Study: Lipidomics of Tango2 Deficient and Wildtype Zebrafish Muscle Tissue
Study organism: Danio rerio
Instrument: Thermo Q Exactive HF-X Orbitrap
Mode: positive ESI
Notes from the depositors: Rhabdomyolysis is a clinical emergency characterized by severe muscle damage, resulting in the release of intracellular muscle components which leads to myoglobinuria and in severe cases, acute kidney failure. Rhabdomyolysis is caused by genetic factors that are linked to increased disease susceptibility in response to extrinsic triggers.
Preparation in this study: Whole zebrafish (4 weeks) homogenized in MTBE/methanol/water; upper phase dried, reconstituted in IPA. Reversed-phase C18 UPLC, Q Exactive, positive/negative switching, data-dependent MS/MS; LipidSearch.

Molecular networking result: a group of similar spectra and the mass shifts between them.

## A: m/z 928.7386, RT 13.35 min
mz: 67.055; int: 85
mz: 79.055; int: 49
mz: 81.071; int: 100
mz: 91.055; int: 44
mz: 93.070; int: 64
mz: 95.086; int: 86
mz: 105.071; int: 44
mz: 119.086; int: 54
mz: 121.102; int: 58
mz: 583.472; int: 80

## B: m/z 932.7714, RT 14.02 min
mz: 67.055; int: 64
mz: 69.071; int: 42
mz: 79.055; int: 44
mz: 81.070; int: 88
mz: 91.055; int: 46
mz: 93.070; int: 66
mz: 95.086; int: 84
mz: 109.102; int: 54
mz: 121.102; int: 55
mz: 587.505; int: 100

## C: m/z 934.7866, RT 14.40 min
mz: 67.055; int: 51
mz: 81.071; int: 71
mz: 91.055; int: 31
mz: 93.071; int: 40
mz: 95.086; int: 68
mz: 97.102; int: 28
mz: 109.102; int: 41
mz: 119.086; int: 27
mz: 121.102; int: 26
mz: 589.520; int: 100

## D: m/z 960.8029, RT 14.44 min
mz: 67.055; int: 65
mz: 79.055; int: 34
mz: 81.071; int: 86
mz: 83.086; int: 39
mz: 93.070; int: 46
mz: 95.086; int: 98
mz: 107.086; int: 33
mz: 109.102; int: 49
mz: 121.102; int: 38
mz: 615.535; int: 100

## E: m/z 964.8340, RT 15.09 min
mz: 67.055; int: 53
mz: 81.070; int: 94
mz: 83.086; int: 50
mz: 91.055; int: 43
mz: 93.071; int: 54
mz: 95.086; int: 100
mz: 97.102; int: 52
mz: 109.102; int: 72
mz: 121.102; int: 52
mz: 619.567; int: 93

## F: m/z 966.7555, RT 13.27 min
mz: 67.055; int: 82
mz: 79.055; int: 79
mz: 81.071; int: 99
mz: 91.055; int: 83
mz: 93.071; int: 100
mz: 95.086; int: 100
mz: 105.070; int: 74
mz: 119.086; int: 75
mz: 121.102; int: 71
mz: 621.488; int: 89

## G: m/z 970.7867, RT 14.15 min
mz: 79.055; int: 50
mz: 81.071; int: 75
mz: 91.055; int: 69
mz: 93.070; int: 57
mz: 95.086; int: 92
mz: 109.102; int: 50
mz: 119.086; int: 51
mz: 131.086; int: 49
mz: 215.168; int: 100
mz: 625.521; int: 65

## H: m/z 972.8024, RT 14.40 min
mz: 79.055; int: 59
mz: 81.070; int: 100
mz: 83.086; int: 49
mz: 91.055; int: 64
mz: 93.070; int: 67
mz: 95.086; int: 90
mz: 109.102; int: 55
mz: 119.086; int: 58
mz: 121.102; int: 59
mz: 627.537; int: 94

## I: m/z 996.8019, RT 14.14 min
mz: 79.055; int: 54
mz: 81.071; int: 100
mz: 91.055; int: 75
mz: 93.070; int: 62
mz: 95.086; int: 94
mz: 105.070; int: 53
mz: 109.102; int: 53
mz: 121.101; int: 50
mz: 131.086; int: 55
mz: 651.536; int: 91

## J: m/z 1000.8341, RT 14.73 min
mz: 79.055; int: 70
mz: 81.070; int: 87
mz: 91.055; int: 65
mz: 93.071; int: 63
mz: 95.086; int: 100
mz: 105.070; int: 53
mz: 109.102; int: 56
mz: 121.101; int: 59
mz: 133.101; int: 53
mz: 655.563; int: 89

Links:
H = B +C3H4 (40.031)
I = H +C2 (23.999)
H = F +H6 (6.047)
H = A +C3H8 (44.064)
C = B +H2 (2.015)
D = B +C2H4 (28.031)
E = B +C2H8 (32.063)
J = B +C5H8 (68.063)
I = G +C2H2 (26.015)

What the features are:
H: Tentative composition C63H106NO6+.
B: Likely formula C60H98O6 ([M+NH4]+, ion C60H102NO6+). Likely class: Glycerolipids. Estimated probability 0.98.
I: Level 3: TG 62:12 | C65H102O6 | [M+NH4]+.
F: Ion formula C63H100NO6+; adduct and structure open. Likely class: Glycerolipids.
A: Likely formula C60H94O6 ([M+NH4]+, ion C60H98NO6+). Likely class: Glycerolipids.
C: Likely formula C60H100O6 ([M+NH4]+, ion C60H104NO6+). Likely class: Glycerolipids.
D: Likely formula C62H102O6 ([M+NH4]+, ion C62H106NO6+). Likely class: Glycerolipids.
E: Likely formula C62H106O6 ([M+NH4]+, ion C62H110NO6+). Likely class: Glycerolipids.
J: Ion formula C65H110NO6+; adduct and structure open. Likely class: Glycerolipids. Estimated probability 0.98.
G: Ion formula C63H104NO6+; adduct and structure open. Likely class: Glycerolipids.
